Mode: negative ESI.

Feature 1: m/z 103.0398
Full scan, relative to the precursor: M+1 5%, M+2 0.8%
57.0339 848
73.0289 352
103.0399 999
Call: Ion formula C4H7O3-; adduct and structure open. RT 2.3 min. CE 40.
Peaks: 103.0399 = C4H7O3- (precursor); 73.0289 = C3H5O2- loss of CH2O; 57.0339 = C3H5O- loss of CH2O2

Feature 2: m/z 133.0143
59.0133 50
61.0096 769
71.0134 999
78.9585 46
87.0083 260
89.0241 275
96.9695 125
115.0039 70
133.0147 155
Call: Ion formula C4H5O5-; adduct and structure open. RT 2.2 min. CE 40.
Peaks: 133.0147 = C4H5O5- (precursor); 115.0039 = C4H3O4- loss of H2O; 89.0241 = C3H5O3- loss of CO2; 87.0083 = C3H3O3- loss of CH2O2; 71.0134 = C3H3O2- loss of CH2O3; 59.0133 = C2H3O2- loss of C2H2O3

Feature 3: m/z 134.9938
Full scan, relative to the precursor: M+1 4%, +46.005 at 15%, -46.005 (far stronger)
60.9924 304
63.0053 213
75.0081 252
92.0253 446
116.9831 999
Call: Ion formula C3H3O6-; adduct and structure open. Another ion of the same compound would help confirm this. RT 2.1 min. CE 40.
Peaks: 116.9831 = C3HO5- loss of H2O; 60.9924 = CHO3- loss of C2H2O3

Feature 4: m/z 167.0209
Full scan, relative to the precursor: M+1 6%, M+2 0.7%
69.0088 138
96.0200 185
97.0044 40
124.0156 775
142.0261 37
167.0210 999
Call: [M-H]- of Uric acid (C5H4N4O3); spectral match. [nH]1c(=O)[nH]c(=O)c2[nH]c(=O)[nH]c12. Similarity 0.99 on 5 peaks. RT 1.8 min. CE 40.
Peaks: 167.0210 = C5H3N4O3- (precursor); 124.0156 = C4H2N3O2- loss of HNCO; 97.0044 = C3HN2O2- loss of C2H2N2O; 96.0200 = C3H2N3O- loss of C2HNO2; 69.0088 = C2HN2O- loss of C3H2N2O2

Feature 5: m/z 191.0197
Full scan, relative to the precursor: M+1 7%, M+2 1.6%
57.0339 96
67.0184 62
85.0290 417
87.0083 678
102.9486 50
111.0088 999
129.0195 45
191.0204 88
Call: C6H8O7, seen as [M-H]-. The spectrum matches Citric acid, O=C(O)CC(O)(CC(=O)O)C(=O)O (MSI level 2). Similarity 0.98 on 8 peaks. RT 1.9 min. CE 40.
Peaks: 191.0204 = C6H7O7- (precursor); 129.0195 = C5H5O4- loss of CH2O3; 111.0088 = C5H3O3- loss of CH4O4; 87.0083 = C3H3O3-; 85.0290 = C4H5O2-; 67.0184 = C4H3O-; 57.0339 = C3H5O-

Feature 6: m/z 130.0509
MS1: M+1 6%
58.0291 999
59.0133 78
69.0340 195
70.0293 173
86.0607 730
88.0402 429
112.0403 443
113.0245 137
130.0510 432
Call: Ion formula C5H8NO3-; adduct and structure open. RT 1.9 min. CE 40.
Peaks: 130.0510 = C5H8NO3- (precursor); 113.0245 = C5H5O3- loss of NH3; 112.0403 = C5H6NO2- loss of H2O; 88.0402 = C3H6NO2- loss of C2H2O; 86.0607 = C4H8NO- loss of CO2; 70.0293 = C3H4NO- loss of C2H4O2; 69.0340 = C4H5O- loss of CH3NO2; 59.0133 = C2H3O2- loss of C3H5NO; 58.0291 = C2H4NO- loss of C3H4O2

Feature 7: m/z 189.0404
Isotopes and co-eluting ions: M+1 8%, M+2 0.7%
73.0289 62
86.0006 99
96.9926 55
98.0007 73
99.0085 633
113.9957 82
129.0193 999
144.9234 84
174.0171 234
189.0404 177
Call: Ion formula C7H9O6-; adduct and structure open. Another ion of the same compound would help confirm this. RT 2.5 min. CE 40.
Peaks: 189.0404 = C7H9O6- (precursor); 174.0171 = C6H6O6-•; 129.0193 = C5H5O4- loss of C2H4O2; 99.0085 = C4H3O3- loss of C3H6O3; 96.9926 = C4HO3- loss of C3H8O3; 73.0289 = C3H5O2-

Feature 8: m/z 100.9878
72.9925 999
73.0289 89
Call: Likely formula C3H2O4 ([M-H]-, ion C3HO4-). RT 1.6 min. CE 40.
Chance of each structure: 4-hydroxyoxetane-2,3-dione, O=C1OC(O)C1=O as [M-H]- 13%; 2,3-Dioxopropanoic acid, O=CC(=O)C(=O)O as [M-H]- 9%; 2,5,6-trioxatricyclo[2.1.1.01,4]hexan-3-ol, OC1OC23OC12O3 as [M-H]- 6%; formyl 2-oxoacetate, O=COC(=O)C=O as [M-H]- 4%; Tartronic acid, O=C(O)C(O)C(=O)O as [M-H-H2O]- 3%; other 65%
Peaks: 72.9925 = C2HO3- loss of CO

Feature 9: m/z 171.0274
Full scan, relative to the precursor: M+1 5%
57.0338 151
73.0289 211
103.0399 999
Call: Likely formula C4H8O3 ([M-H+HCOONa]-, ion C5H8NaO5-). Another ion of the same compound would help confirm this. RT 2.3 min. CE 40.
Peaks: 103.0399 = C4H7O3- loss of CHNaO2; 73.0289 = C3H5O2- loss of C2H3NaO3; 57.0338 = C3H5O-

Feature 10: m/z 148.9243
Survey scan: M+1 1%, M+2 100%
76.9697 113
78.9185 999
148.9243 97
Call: Likely formula C3H3BrO2 ([M-H]-, ion C3H2BrO2-). RT 2.7 min. CE 40.
Chance of each structure for C3H3BrO2 [M-H]-: 2-bromo-3-hydroxyprop-2-enal, O=CC(Br)=CO 12%; 3-bromo-2E-acrylic acid, O=C(O)C=CBr 10%; 2-oxopropanoyl bromide, CC(=O)C(=O)Br 6%; other 72%
Peaks: 148.9243 = C3H2BrO2- (precursor); 78.9185 = Br- loss of C3H2O2

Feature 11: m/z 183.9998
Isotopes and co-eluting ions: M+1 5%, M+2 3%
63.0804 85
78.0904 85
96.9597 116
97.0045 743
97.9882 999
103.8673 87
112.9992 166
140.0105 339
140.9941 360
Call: Likely formula C5H3N3O5 ([M-H]-, ion C5H2N3O5-). RT 2.2 min. CE 40.
Chance of each structure for C5H3N3O5 [M-H]-: O=C=NC1(O)C(=O)NC(=O)NC1=O (in silico) 7%; O=C1NC(=O)C2(N1)OC(=O)NC2=O (in silico) 3%; other 90%
Peaks: 140.9941 = C4HN2O4- loss of HNCO; 140.0105 = C4H2N3O3- loss of CO2; 112.9992 = C3HN2O3- loss of C2HNO2; 97.9882 = C3NO3- loss of C2H2N2O2; 97.0045 = C3HN2O2- loss of C2HNO3

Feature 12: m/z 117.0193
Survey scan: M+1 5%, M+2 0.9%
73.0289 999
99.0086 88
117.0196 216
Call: Ion formula C4H5O4-; adduct and structure open. RT 2.3 min. CE 40.
Peaks: 117.0196 = C4H5O4- (precursor); 99.0086 = C4H3O3- loss of H2O; 73.0289 = C3H5O2- loss of CO2

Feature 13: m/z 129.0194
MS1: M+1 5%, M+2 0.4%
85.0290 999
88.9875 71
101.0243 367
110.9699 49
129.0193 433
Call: Ion formula C5H5O4-; adduct and structure open. RT 1.6 min. CE 40.
Peaks: 129.0193 = C5H5O4- (precursor); 101.0243 = C4H5O3- loss of CO; 88.9875 = C2HO4- loss of C3H4; 85.0290 = C4H5O2- loss of CO2

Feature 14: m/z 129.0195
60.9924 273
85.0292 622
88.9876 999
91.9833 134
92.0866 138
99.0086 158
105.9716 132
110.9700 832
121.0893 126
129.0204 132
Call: Ion formula C5H5O4-; adduct and structure open. RT 2.0 min. CE 40.
Peaks: 129.0204 = C5H5O4- (precursor); 99.0086 = C4H3O3- loss of CH2O; 88.9876 = C2HO4- loss of C3H4; 85.0292 = C4H5O2- loss of CO2; 60.9924 = CHO3- loss of C4H4O

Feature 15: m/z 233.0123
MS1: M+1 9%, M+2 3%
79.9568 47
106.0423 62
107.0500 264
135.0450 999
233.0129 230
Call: Ion formula C8H9O6S-; adduct and structure open. RT 2.5 min. CE 40.
Peaks: 233.0129 = C8H9O6S- (precursor); 135.0450 = C8H7O2- loss of H2O4S; 107.0500 = C7H7O-

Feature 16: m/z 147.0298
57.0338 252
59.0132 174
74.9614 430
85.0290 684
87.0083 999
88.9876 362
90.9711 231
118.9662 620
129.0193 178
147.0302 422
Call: Ion formula C5H7O5-; adduct and structure open. RT 2.2 min. CE 40.
Peaks: 147.0302 = C5H7O5- (precursor); 129.0193 = C5H5O4- loss of H2O; 88.9876 = C2HO4- loss of C3H6O; 87.0083 = C3H3O3- loss of C2H4O2; 85.0290 = C4H5O2- loss of CH2O3; 59.0132 = C2H3O2- loss of C3H4O3; 57.0338 = C3H5O- loss of C2H2O4

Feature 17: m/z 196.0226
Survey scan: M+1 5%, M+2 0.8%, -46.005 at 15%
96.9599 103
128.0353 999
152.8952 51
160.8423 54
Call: Ion formula C6H7NNaO5-; adduct and structure open. Class: Carboxylic acids and derivatives. Another ion of the same compound would help confirm this. RT 1.8 min. CE 40.
Peaks: 128.0353 = C5H6NO3- loss of CHNaO2

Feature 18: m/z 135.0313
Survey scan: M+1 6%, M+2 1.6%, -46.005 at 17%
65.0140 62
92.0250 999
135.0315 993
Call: Ion formula C5H3N4O-; adduct and structure open. Class: Imidazopyrimidines. RT 2.0 min. CE 40.
Peaks: 135.0315 = C5H3N4O- (precursor); 92.0250 = C4H2N3- loss of HNCO; 65.0140 = C3HN2- loss of C2H2N2O

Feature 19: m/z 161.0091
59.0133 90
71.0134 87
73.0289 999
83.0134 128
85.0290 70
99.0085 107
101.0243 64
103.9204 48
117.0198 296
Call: Ion formula C5H5O6-; adduct and structure open. RT 2.1 min. CE 40.
Peaks: 117.0198 = C4H5O4- loss of CO2; 99.0085 = C4H3O3- loss of CH2O3; 83.0134 = C4H3O2- loss of CH2O4; 73.0289 = C3H5O2- loss of C2O4; 71.0134 = C3H3O2- loss of C2H2O4; 59.0133 = C2H3O2-

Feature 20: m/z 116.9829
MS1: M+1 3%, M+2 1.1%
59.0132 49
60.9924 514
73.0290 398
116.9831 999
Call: Likely formula C3H2O5 ([M-H]-, ion C3HO5-). RT 2.6 min. CE 40.
Chance of each structure for C3H2O5 [M-H]-: O=C1OC(=O)C(O)O1 (in silico) 15%; carboxy 2-oxoacetate, O=CC(=O)OC(=O)O 12%; other 73%
Peaks: 116.9831 = C3HO5- (precursor); 60.9924 = CHO3- loss of C2O2

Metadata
Species: Canis lupus familiaris
Instrument: Thermo Q Exactive Orbitrap
Study design: Serum metabolomes of diabetic dogs were compared with breed-matched healthy control dogs to test whether they resemble human type 1 diabetes. Untargeted LC-MS was run in positive and negative ion modes.
Run details: material: serum; chromatography: Reversed phase; ACE Excel 2 C18-PFP (100 x 2.1mm, 2um)
Title: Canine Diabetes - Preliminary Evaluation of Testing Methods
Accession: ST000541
